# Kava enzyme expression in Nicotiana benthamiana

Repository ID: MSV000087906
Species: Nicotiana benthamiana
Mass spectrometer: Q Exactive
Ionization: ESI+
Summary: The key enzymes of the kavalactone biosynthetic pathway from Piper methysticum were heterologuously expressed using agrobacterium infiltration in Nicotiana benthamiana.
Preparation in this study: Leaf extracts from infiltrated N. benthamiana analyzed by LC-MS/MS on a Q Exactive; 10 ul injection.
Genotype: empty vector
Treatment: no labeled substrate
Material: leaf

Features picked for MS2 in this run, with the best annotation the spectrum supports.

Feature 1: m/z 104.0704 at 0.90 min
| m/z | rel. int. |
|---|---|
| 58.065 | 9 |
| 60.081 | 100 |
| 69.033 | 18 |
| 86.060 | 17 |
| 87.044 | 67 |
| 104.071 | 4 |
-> Composition C4H10NO2+; not identified further. (p = 1.00).
Peak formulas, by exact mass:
  58.065 C3H8N+ loss of CH2O2
  60.081 C3H10N+ loss of CO2
  69.033 C4H5O+ loss of H2O + NH3
  86.060 C4H8NO+ loss of H2O
  87.044 C4H7O2+ loss of NH3
  104.071 C4H10NO2+ precursor

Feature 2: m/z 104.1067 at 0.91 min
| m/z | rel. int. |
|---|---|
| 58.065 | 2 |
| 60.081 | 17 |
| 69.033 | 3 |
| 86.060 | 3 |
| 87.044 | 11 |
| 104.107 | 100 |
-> Best structure, with high confidence: Choline, C[N+](C)(C)CCO (C5H14NO, [M]+). (p = 0.95).
Peak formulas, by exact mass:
  58.065 C3H8N+ dimethyliminium
  60.081 C3H10N+ protonated trimethylamine
  104.107 C5H14NO+ precursor
Structure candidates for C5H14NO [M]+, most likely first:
  Choline, C[N+](C)(C)CCO: 95%
  other: 5%

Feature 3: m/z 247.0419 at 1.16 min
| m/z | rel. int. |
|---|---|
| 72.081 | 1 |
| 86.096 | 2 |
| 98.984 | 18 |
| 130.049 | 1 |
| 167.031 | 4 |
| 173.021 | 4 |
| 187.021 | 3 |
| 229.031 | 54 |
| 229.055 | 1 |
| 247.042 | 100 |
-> Ion C7H12NaO8+, likely [M+Na]+ of C7H12O8; structure open. (p = 0.98).
Peak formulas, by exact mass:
  167.031 C6H8NaO4+ loss of CH4O4
  187.021 C5H8NaO6+ loss of C2H4O2
  229.031 C7H10NaO7+ loss of H2O
  247.042 C7H12NaO8+ precursor
Structure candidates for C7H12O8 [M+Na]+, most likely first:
  2,3,4,5,6-pentahydroxy-7-oxoheptanoic acid, O=CC(O)C(O)C(O)C(O)C(O)C(=O)O: 8%
  2,3-dihydroxy-3-(3,4,5-trihydroxyoxolan-2-yl)propanoic acid, O=C(O)C(O)C(O)C1OC(O)C(O)C1O: 7%
  2,3,4,5-tetrahydroxyheptanedioic acid, O=C(O)CC(O)C(O)C(O)C(O)C(=O)O: 4%
  other: 81%

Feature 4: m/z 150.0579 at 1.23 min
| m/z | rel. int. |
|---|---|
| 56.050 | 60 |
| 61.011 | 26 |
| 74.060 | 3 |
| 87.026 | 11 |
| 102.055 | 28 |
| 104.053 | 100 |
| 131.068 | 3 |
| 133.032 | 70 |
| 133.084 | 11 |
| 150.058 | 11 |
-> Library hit: Methionine; C5H11NO2S; [M+H]+; CSCCC(N)C(=O)O.
Peak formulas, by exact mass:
  56.050 C3H6N+ loss of C2H6O2S
  61.011 C2H5S+ loss of C3H7NO2
  74.060 C3H8NO+ loss of C2H4OS
  87.026 C4H7S+ loss of CH5NO2
  102.055 C4H8NO2+ loss of CH4S
  104.053 C4H10NS+ loss of CH2O2
  133.032 C5H9O2S+ loss of NH3
  150.058 C5H12NO2S+ precursor

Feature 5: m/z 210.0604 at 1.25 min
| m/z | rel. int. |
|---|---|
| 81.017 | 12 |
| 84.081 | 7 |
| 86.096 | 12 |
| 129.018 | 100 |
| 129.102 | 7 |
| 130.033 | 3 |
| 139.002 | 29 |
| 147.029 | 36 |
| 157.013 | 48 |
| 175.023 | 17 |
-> Best structure, with high confidence: Citric acid, O=C(O)CC(O)(CC(=O)O)C(=O)O (C6H8O7, [M+NH4]+). (p = 0.91).
Peak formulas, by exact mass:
  129.018 C5H5O4+ loss of CH7NO3
  147.029 C5H7O5+ loss of CH5NO2
  157.013 C6H5O5+ loss of 2 H2O + NH3
  175.023 C6H7O6+ loss of H2O + NH3
Structure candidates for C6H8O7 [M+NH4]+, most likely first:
  Citric acid, O=C(O)CC(O)(CC(=O)O)C(=O)O: 91%
  other: 9%

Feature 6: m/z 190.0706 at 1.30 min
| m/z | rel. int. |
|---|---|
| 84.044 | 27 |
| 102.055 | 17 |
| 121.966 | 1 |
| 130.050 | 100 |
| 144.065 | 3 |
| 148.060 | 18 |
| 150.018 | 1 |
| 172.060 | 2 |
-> Neutral formula C7H11NO5 ([M+H]+); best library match N-acetyl-dl-glutamic acid, SMILES CC(=O)NC(CCC(=O)O)C(=O)O.
Peak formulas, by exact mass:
  84.044 C4H6NO+ loss of C3H6O4
  102.055 C4H8NO2+ loss of C3H4O3
  130.050 C5H8NO3+ (*CC(NC(C)=O)C(=O)O)
  144.065 C6H10NO3+ loss of CH2O2
  148.060 C5H10NO4+ loss of C2H2O
  172.060 C7H10NO4+ loss of H2O

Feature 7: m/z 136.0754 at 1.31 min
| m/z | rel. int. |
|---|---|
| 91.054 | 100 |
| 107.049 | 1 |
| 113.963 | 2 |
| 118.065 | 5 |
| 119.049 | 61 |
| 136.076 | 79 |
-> Composition C8H10NO+; not identified further. Possibly formed in the source. (p = 1.00).
Peak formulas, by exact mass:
  91.054 C7H7+ loss of CH3NO
  118.065 C8H8N+ loss of H2O
  119.049 C8H7O+ loss of NH3
  136.076 C8H10NO+ precursor

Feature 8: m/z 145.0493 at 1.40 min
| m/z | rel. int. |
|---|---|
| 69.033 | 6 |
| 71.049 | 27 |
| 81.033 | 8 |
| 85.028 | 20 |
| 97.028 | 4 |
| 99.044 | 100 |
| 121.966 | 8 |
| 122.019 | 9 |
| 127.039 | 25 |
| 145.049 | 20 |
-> Level 3: related to the [M+H-H2O]+ ion of Monomethyl glutaric acid, COC(=O)CCCC(=O)O, with +O (+15.9949 Da). Ion formula C6H9O4+. Most simply an extra oxygen (hydroxylated or oxidized form), position undetermined. The link is tentative.
Peak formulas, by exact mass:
  69.033 C4H5O+ loss of C2H4O3
  71.049 C4H7O+ loss of C2H2O3
  81.033 C5H5O+ loss of CH2O2 + H2O
  85.028 C4H5O2+ loss of C2H4O2
  97.028 C5H5O2+ loss of CH4O2
  99.044 C5H7O2+ loss of CH2O2
  127.039 C6H7O3+ loss of H2O
  145.049 C6H9O4+ precursor

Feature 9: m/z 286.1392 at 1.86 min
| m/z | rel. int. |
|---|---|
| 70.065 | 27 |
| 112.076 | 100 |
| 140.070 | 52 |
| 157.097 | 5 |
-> Ion C12H20N3O5+, likely [M+H]+ of C12H19N3O5; structure open. (p = 1.00).
Peak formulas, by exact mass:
  70.065 C4H8N+
  112.076 C6H10NO+ loss of C6H10N2O4
  140.070 C7H10NO2+ loss of C5H10N2O3
  157.097 C7H13N2O2+ loss of C5H7NO3
Structure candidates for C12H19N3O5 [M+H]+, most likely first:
  CC(=O)N1CCCC1C(=O)NC(CCC(N)=O)C(=O)O (in silico): 15%
  other: 85%

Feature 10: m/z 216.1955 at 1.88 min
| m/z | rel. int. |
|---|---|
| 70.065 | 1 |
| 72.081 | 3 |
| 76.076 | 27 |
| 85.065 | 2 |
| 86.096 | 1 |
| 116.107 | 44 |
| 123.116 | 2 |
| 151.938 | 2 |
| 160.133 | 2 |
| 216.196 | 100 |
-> Composition C12H26NO2+; not identified further. (p = 1.00).
Peak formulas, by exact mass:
  72.081 C4H10N+ loss of C8H16O2
  76.076 C3H10NO+ loss of C9H16O
  85.065 C5H9O+ loss of C7H17NO
  116.107 C6H14NO+ loss of C6H12O
  123.116 C9H15+ loss of C3H11NO2
  216.196 C12H26NO2+ precursor

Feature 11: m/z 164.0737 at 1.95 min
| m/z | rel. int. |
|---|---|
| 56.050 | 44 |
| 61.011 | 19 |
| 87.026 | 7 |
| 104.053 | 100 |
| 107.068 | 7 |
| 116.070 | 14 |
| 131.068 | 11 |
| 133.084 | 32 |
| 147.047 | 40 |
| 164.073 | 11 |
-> Neutral formula C6H13NO2S ([M+H]+); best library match Methionine methyl ester, SMILES COC(=O)C(N)CCSC. No standard was run, so an isomer is possible.
Peak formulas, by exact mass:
  56.050 C3H6N+ loss of C3H8O2S
  61.011 C2H5S+ loss of C4H9NO2
  87.026 C4H7S+ loss of C2H7NO2
  104.053 C4H10NS+ loss of C2H4O2
  116.070 C5H10NO2+ loss of CH4S
  147.047 C6H11O2S+ loss of NH3
  164.073 C6H14NO2S+ precursor

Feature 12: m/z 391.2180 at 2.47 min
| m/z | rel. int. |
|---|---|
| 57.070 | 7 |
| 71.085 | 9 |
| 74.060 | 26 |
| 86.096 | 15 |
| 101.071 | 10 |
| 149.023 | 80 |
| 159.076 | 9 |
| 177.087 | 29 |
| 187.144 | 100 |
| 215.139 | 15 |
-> Ion C16H31N4O7+, likely [M+H]+ of C16H30N4O7; structure open. Class: Polypeptides. (p = 1.00).
Peak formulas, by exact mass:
  57.070 C4H9+
  71.085 C5H11+
  74.060 C3H8NO+
  86.096 C5H12N+
  101.071 C4H9N2O+
  149.023 C8H5O3+
  159.076 C6H11N2O3+
  177.087 C6H13N2O4+
  187.144 C9H19N2O2+
  215.139 C10H19N2O3+ loss of C6H12N2O4

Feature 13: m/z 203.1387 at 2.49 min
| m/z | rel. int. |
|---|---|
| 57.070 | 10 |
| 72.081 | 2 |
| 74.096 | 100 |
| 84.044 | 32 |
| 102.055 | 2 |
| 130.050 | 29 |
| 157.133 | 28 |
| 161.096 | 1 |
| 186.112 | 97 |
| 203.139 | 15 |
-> Ion C9H19N2O3+, likely [M+H]+ of C9H18N2O3; structure open. Class: Carboxylic acids and derivatives. (p = 0.99).
Peak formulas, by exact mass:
  57.070 C4H9+ loss of C5H10N2O3
  74.096 C4H12N+ loss of C5H7NO3
  84.044 C4H6NO+ loss of C5H13NO2
  130.050 C5H8NO3+ loss of C4H11N
  157.133 C8H17N2O+ loss of CH2O2
  186.112 C9H16NO3+ loss of NH3
  203.139 C9H19N2O3+ precursor
Structure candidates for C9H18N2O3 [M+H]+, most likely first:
  2-amino-5-(butylamino)-5-oxopentanoic acid, CCCCNC(=O)CCC(N)C(=O)O: 5%
  2-amino-5-(2-methylpropylamino)-5-oxopentanoic acid, CC(C)CNC(=O)CCC(N)C(=O)O (in silico): 5%
  other: 90%

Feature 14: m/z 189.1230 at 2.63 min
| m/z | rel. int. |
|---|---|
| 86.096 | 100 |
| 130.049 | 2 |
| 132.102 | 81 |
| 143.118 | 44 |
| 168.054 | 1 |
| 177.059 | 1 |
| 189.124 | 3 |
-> Ion C8H17N2O3+, likely [M+H]+ of C8H16N2O3; structure open. (p = 0.98).
Peak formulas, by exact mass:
  86.096 C5H12N+ loss of C3H5NO3
  132.102 C6H14NO2+ loss of C2H3NO
  143.118 C7H15N2O+ loss of CH2O2
  189.124 C8H17N2O3+ precursor
Structure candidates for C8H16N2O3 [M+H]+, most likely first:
  Gly-Ile, CCC(C)C(NC(=O)CN)C(=O)O: 16%
  Gly-Leu, CC(C)CC(NC(=O)CN)C(=O)O: 12%
  other: 72%

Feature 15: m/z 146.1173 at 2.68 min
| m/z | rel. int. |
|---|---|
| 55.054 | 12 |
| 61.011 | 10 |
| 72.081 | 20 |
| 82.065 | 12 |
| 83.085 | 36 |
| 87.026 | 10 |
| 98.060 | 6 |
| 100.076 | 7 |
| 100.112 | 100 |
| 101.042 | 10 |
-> Composition C7H16NO2+; not identified further. Class: Carboxylic acids and derivatives. (p = 1.00).
Peak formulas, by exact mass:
  55.054 C4H7+ loss of C3H9NO2
  72.081 C4H10N+ loss of C3H6O2
  82.065 C5H8N+ loss of C2H8O2
  83.085 C6H11+ loss of CH5NO2
  98.060 C5H8NO+ loss of C2H8O
  100.076 C5H10NO+ loss of C2H6O
  100.112 C6H14N+ loss of CH2O2

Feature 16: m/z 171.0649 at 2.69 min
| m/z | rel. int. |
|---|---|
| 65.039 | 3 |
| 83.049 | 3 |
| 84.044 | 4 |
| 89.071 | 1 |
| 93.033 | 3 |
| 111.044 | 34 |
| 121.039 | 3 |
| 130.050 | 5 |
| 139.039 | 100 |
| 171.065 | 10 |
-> Ion C8H11O4+, likely [M+H]+ of C8H10O4; structure open. (p = 0.93).
Peak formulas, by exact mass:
  111.044 C6H7O2+ loss of C2H4O2
  139.039 C7H7O3+ loss of CH4O
  171.065 C8H11O4+ precursor

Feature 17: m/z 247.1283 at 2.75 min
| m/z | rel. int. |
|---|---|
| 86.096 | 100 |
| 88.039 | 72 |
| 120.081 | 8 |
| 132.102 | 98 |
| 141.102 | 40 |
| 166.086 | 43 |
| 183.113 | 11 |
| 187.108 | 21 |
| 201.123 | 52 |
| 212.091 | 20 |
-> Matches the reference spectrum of aspartylleucine. Formula C10H18N2O5, ion [M+H]+, structure CC(C)CC(NC(=O)C(N)CC(=O)O)C(=O)O. Regioisomers cannot be ruled out by MS2.
Peak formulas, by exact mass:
  86.096 C5H12N+ loss of C5H7NO5
  88.039 C3H6NO2+ loss of C7H13NO3
  120.081 C8H10N+ loss of C2H9NO5
  132.102 C6H14NO2+ loss of C4H5NO3
  141.102 C7H13N2O+ loss of C3H6O4
  166.086 C9H12NO2+ loss of CH7NO3
  183.113 C9H15N2O2+ loss of CH2O2 + H2O
  187.108 C8H15N2O3+ loss of C2H4O2
  201.123 C9H17N2O3+ loss of CH2O2
  212.091 C10H14NO4+ loss of H2O + NH3

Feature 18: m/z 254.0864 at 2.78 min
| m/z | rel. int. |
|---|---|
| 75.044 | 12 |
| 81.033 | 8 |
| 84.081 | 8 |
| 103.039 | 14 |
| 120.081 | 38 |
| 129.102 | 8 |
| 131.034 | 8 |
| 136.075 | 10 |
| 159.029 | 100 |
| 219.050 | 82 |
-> Ion C8H16NO8+, likely [M+NH4]+ of C8H12O8; structure open. (p = 0.95).
Peak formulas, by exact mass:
  75.044 C3H7O2+ loss of C5H9NO6
  81.033 C5H5O+ loss of C3H11NO7
  103.039 C4H7O3+ loss of C4H9NO5
  131.034 C5H7O4+ loss of C3H9NO4
  159.029 C6H7O5+ loss of C2H9NO3
  219.050 C8H11O7+ loss of H2O + NH3
Structure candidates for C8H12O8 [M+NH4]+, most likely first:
  COC(=O)C(O)C(O)(C(=O)OC)C(=O)OC (in silico): 13%
  COC(=O)C(O)C(O)(CC(=O)O)C(=O)OC: 9%
  other: 78%

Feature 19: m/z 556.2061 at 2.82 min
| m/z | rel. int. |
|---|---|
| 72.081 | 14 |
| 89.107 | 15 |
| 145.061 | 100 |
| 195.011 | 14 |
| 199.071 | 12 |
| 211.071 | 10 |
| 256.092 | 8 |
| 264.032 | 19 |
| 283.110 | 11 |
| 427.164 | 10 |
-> Ion C23H34N5O9S+, likely [M+H]+ of C23H33N5O9S; structure open. Class: Carboxylic acids and derivatives. (p = 0.95).
Peak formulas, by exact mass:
  72.081 C4H10N+
  89.107 C4H13N2+
  145.061 C5H9N2O3+
  195.011 C9H7O3S+
  199.071 C8H11N2O4+
  211.071 C9H11N2O4+
  256.092 C10H14N3O5+
  264.032 C12H10NO4S+
  283.110 C13H19N2O3S+
  427.164 C18H27N4O6S+ loss of C5H7NO3

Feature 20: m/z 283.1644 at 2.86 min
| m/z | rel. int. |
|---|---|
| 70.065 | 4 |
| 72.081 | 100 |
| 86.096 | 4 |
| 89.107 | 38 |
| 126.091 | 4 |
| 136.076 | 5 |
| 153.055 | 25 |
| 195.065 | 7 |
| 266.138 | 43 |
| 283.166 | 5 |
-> Ion C14H23N2O4+, likely [M+H]+ of C14H22N2O4; structure open. (p = 0.99).
Peak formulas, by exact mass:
  70.065 C4H8N+
  72.081 C4H10N+
  86.096 C5H12N+ loss of C9H11NO4
  89.107 C4H13N2+ loss of C10H10O4
  136.076 C8H10NO+ loss of C6H13NO3
  153.055 C8H9O3+ loss of C6H14N2O
  195.065 C10H11O4+ loss of C4H12N2
  266.138 C14H20NO4+ loss of NH3
  283.166 C14H23N2O4+ precursor

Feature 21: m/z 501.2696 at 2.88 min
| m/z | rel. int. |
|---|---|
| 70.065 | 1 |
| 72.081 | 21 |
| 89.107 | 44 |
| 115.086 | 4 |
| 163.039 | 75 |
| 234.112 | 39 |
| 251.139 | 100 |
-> Composition C26H37N4O6+; not identified further. (p = 0.97).
Peak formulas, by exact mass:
  72.081 C4H10N+
  89.107 C4H13N2+
  163.039 C9H7O3+
  234.112 C13H16NO3+
  251.139 C13H19N2O3+

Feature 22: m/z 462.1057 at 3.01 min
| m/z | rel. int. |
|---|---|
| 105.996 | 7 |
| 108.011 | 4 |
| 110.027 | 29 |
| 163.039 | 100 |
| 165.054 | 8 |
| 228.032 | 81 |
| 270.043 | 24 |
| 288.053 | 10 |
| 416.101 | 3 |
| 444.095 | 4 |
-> Composition C18H24NO11S+; not identified further. (p = 0.96).
Peak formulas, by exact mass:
  105.996 C2H4NO2S+
  108.011 C2H6NO2S+
  110.027 C2H8NO2S+
  163.039 C9H7O3+
  165.054 C9H9O3+
  228.032 C9H10NO4S+
  270.043 C11H12NO5S+ loss of C7H12O6
  288.053 C11H14NO6S+ loss of C7H10O5

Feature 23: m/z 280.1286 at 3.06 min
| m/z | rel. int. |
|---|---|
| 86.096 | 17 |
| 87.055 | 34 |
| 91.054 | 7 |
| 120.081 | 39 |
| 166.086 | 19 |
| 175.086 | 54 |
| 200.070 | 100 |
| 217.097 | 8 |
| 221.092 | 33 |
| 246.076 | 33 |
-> Neutral formula C13H17N3O4 ([M+H]+); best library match asparaginyl-phenylalanine, SMILES NC(=O)CC(N)C(=O)NC(Cc1ccccc1)C(=O)O.
Peak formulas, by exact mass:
  86.096 C5H12N+ loss of C8H6N2O4
  87.055 C3H7N2O+ loss of C10H11NO3
  91.054 C7H7+ benzyl/tropylium
  120.081 C8H10N+ phenylalanine immonium
  166.086 C9H12NO2+ (*NC(Cc1ccccc1)C(=O)O)
  175.086 C10H11N2O+ loss of C3H7NO3
  200.070 C12H10NO2+ loss of CH8N2O2
  217.097 C12H13N2O2+ loss of CH5NO2
  221.092 C11H13N2O3+ (*C(N)C(=O)NC(Cc1ccccc1)C(=O)O)

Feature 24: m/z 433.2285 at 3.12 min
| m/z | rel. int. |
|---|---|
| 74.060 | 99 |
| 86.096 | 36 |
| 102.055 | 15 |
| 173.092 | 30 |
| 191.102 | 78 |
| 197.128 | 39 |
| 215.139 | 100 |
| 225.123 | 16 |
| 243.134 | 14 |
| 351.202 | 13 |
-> Ion C18H33N4O8+, likely [M+H]+ of C18H32N4O8; structure open. (p = 0.99).
Peak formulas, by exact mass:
  74.060 C3H8NO+
  86.096 C5H12N+
  102.055 C4H8NO2+
  173.092 C7H13N2O3+
  191.102 C7H15N2O4+
  197.128 C10H17N2O2+
  215.139 C10H19N2O3+
  225.123 C11H17N2O3+
  243.134 C11H19N2O4+ loss of C7H14N2O4
  351.202 C17H27N4O4+ loss of CH6O4

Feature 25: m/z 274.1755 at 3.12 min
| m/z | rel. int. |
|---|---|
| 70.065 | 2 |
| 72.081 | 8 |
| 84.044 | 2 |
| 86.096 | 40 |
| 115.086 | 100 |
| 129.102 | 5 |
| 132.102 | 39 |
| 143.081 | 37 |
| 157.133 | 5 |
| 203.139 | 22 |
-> Ion C12H24N3O4+, likely [M+H]+ of C12H23N3O4; structure open. (p = 1.00).
Peak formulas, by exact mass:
  72.081 C4H10N+
  86.096 C5H12N+ loss of C7H12N2O4
  115.086 C5H11N2O+ loss of C7H13NO3
  129.102 C6H13N2O+ loss of C6H11NO3
  132.102 C6H14NO2+ loss of C6H10N2O2
  143.081 C6H11N2O2+ loss of C6H13NO2
  157.133 C8H17N2O+ loss of C4H7NO3
  203.139 C9H19N2O3+ loss of C3H5NO
Structure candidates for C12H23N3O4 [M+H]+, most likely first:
  Ala-Ala-Leu, CC(C)CC(NC(=O)C(C)NC(=O)C(C)N)C(=O)O: 19%
  Ala-Ala-Ile, CCC(C)C(NC(=O)C(C)NC(=O)C(C)N)C(=O)O: 14%
  other: 67%

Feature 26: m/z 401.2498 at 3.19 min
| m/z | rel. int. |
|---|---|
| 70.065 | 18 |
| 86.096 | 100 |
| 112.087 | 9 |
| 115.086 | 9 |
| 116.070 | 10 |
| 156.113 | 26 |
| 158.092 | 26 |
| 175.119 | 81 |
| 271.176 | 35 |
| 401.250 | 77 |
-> Ion formula probably C17H33N6O5+. (p = 0.57).
Peak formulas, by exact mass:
  70.065 C4H8N+
  86.096 C5H12N+
  112.087 C5H10N3+
  115.086 C5H11N2O+
  116.070 C5H10NO2+
  156.113 C7H14N3O+
  158.092 C6H12N3O2+
  175.119 C6H15N4O2+
  271.176 C12H23N4O3+ loss of C5H10N2O2
  401.250 C17H33N6O5+ precursor

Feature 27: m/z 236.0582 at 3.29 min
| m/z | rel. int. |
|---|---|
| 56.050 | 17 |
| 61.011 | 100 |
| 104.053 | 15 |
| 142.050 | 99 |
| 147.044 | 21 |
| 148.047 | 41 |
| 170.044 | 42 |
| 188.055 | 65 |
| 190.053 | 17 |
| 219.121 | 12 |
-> Ion C8H14NO5S+, likely [M+H]+ of C8H13NO5S; structure open. (p = 1.00).
Peak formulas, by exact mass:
  56.050 C3H6N+ loss of C5H8O5S
  61.011 C2H5S+ loss of C6H9NO5
  104.053 C4H10NS+ loss of C4H4O5
  142.050 C6H8NO3+ loss of C2H6O2S
  170.044 C7H8NO4+ loss of CH6OS
  188.055 C7H10NO5+ loss of CH4S
  190.053 C7H12NO3S+ loss of CH2O2
Structure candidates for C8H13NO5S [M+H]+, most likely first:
  2-[(2-carboxyacetyl)amino]-4-methylsulfanylbutanoic acid, CSCCC(NC(=O)CC(=O)O)C(=O)O (in silico): 15%
  CSCCC(NC(=O)C(=O)CO)C(=O)O (in silico): 3%
  other: 82%

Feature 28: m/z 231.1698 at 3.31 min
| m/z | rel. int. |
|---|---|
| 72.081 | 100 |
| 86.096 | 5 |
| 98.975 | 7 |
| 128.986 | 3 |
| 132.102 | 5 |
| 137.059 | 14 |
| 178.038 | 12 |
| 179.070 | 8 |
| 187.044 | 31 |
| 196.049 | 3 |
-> Ion C11H23N2O3+, likely [M+H]+ of C11H22N2O3; structure open. (p = 1.00).
Peak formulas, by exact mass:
  72.081 C4H10N+ loss of C7H13NO3
  86.096 C5H12N+ loss of C6H11NO3
  132.102 C6H14NO2+ loss of C5H9NO
Structure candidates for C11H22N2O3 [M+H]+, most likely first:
  Valylleucine, CC(C)CC(NC(=O)C(N)C(C)C)C(=O)O: 12%
  other: 88%

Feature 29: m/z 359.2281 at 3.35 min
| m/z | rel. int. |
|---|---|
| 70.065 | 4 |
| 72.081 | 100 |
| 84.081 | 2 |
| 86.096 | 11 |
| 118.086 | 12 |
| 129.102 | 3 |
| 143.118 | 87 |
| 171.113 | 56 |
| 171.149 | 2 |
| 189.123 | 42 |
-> Ion C16H31N4O5+, likely [M+H]+ of C16H30N4O5; structure open. (p = 0.99).
Peak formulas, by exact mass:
  72.081 C4H10N+
  86.096 C5H12N+
  118.086 C5H12NO2+
  143.118 C7H15N2O+
  171.113 C8H15N2O2+ loss of C8H16N2O3
  189.123 C8H17N2O3+ loss of C8H14N2O2

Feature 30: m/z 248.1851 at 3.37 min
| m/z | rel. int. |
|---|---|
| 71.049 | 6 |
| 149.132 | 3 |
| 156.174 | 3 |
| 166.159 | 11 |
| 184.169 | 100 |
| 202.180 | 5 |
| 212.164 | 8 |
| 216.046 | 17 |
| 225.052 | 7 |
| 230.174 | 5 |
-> Ion C12H26NO4+, likely [M+H]+ of C12H25NO4; structure open. (p = 0.99).
Peak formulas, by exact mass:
  71.049 C4H7O+ loss of C8H19NO3
  166.159 C11H20N+ loss of CH6O4
  184.169 C11H22NO+ loss of CH2O2 + H2O
  202.180 C11H24NO2+ loss of CH2O2
  212.164 C12H22NO2+ loss of 2 H2O
  230.174 C12H24NO3+ loss of H2O

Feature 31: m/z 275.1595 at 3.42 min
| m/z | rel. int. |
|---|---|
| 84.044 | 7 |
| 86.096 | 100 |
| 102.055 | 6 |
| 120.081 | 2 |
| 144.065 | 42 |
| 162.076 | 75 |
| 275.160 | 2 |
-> Ion C12H23N2O5+, likely [M+H]+ of C12H22N2O5; structure open. (p = 1.00).
Peak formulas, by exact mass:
  84.044 C4H6NO+ loss of C8H17NO4
  86.096 C5H12N+ loss of C7H11NO5
  102.055 C4H8NO2+ loss of C8H15NO3
  144.065 C6H10NO3+ loss of C6H13NO2
  162.076 C6H12NO4+ loss of C6H11NO
  275.160 C12H23N2O5+ precursor
Structure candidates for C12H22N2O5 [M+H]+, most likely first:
  COC(=O)C(CCC(=O)O)NC(=O)C(N)CC(C)C (in silico): 11%
  other: 89%

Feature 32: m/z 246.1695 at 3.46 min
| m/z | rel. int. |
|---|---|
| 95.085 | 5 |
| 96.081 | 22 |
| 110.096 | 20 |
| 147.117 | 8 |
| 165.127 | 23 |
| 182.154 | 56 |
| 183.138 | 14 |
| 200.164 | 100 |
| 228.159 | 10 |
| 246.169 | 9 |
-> Composition C12H24NO4+; not identified further. (p = 1.00).
Peak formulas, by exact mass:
  95.085 C7H11+ loss of C5H13NO4
  96.081 C6H10N+ loss of C6H14O4
  110.096 C7H12N+ loss of C5H12O4
  147.117 C11H15+ loss of CH9NO4
  165.127 C11H17O+ loss of CH7NO3
  182.154 C11H20NO+ loss of CH2O2 + H2O
  183.138 C11H19O2+ loss of CH5NO2
  200.164 C11H22NO2+ loss of CH2O2
  228.159 C12H22NO3+ loss of H2O
  246.169 C12H24NO4+ precursor

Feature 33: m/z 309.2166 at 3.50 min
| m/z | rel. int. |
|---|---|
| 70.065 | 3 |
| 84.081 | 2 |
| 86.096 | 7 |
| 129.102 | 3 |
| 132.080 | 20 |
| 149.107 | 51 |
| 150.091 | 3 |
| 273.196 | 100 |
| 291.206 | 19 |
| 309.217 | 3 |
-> Ion C17H29N2O3+, likely [M+H]+ of C17H28N2O3; structure open. (p = 0.97).
Peak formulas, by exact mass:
  86.096 C5H12N+
  132.080 C9H10N+ loss of C8H19NO3
  149.107 C9H13N2+ loss of C8H16O3
  273.196 C17H25N2O+ loss of 2 H2O
  291.206 C17H27N2O2+ loss of H2O
  309.217 C17H29N2O3+ precursor

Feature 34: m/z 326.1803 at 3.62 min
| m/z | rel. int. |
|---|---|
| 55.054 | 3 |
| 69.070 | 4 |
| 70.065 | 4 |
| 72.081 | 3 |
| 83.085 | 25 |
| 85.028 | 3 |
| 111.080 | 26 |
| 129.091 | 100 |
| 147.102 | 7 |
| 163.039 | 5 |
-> Ion C13H28NO8+, likely [M+NH4]+ of C13H24O8; structure open. (p = 0.98).
Peak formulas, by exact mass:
  83.085 C6H11+
  111.080 C7H11O+
  129.091 C7H13O2+ loss of C6H15NO6
  147.102 C7H15O3+ loss of C6H13NO5
  163.039 C9H7O3+ loss of C4H21NO5

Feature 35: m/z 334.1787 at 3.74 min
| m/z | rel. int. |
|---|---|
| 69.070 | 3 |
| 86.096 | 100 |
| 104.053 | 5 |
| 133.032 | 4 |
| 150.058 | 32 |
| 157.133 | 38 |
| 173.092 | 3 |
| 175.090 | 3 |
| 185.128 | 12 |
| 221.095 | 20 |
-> Ion C14H28N3O4S+, likely [M+H]+ of C14H27N3O4S; structure open. Class: Polypeptides. (p = 1.00).
Peak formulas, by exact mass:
  86.096 C5H12N+
  104.053 C4H10NS+
  150.058 C5H12NO2S+ loss of C9H16N2O2
  157.133 C8H17N2O+ loss of C6H11NO3S
  185.128 C9H17N2O2+ loss of C5H11NO2S
  221.095 C8H17N2O3S+ loss of C6H11NO
Structure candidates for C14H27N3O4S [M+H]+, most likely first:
  Ile-Ala-Met, CCC(C)C(N)C(=O)NC(C)C(=O)NC(CCSC)C(=O)O: 50%
  other: 50%

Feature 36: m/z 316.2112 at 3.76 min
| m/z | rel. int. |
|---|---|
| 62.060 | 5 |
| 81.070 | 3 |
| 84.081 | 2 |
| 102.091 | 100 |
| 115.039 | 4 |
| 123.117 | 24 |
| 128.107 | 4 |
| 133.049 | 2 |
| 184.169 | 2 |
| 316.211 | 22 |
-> Ion C16H30NO5+, likely [M+H]+ of C16H29NO5; structure open. (p = 0.91).
Peak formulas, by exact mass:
  62.060 C2H8NO+
  102.091 C5H12NO+
  123.117 C9H15+ loss of C7H15NO5
  316.211 C16H30NO5+ precursor
Structure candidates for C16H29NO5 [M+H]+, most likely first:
  COC(=O)CCC(=O)OCCN1C(C)(C)CC(O)CC1(C)C: 11%
  CC1(C)CC(OC(=O)CCCC(=O)O)CC(C)(C)N1CCO (in silico): 3%
  COC(=O)CCC(=O)OC1CC(C)(C)N(CCO)C(C)(C)C1 (in silico): 3%
  other: 83%

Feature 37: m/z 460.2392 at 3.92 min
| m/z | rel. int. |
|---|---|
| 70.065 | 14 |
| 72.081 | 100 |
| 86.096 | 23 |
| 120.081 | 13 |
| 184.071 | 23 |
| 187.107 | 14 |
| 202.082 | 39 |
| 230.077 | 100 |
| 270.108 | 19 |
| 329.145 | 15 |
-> Ion C19H34N5O8+, likely [M+H]+ of C19H33N5O8; structure open. (p = 1.00).
Peak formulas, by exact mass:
  70.065 C4H8N+
  72.081 C4H10N+
  86.096 C5H12N+
  120.081 C8H10N+
  184.071 C7H10N3O3+
  187.107 C8H15N2O3+
  202.082 C7H12N3O4+
  230.077 C8H12N3O5+
  270.108 C11H16N3O5+ loss of C8H18N2O3
  329.145 C13H21N4O6+ loss of C6H13NO2
Structure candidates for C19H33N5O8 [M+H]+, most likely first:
  CC(C)CC(NC(=O)C(NC(=O)C(CC(=O)O)NC(=O)C(N)CC(N)=O)C(C)C)C(=O)O (in silico): 9%
  CCC(C)C(NC(=O)C(NC(=O)C(CC(=O)O)NC(=O)C(N)CC(N)=O)C(C)C)C(=O)O (in silico): 3%
  other: 88%

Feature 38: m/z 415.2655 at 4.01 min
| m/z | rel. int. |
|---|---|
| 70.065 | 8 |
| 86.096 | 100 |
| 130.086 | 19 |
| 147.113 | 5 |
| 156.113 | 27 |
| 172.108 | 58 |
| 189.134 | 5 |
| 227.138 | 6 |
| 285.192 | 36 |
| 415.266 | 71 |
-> Ion C18H35N6O5+, likely [M+H]+ of C18H34N6O5; structure open. Class: Polypeptides. (p = 0.97).
Peak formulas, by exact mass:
  70.065 C4H8N+
  86.096 C5H12N+
  130.086 C6H12NO2+
  147.113 C6H15N2O2+
  156.113 C7H14N3O+
  172.108 C7H14N3O2+
  189.134 C7H17N4O2+
  227.138 C11H19N2O3+ loss of C7H16N4O2
  285.192 C13H25N4O3+ loss of C5H10N2O2
  415.266 C18H35N6O5+ precursor
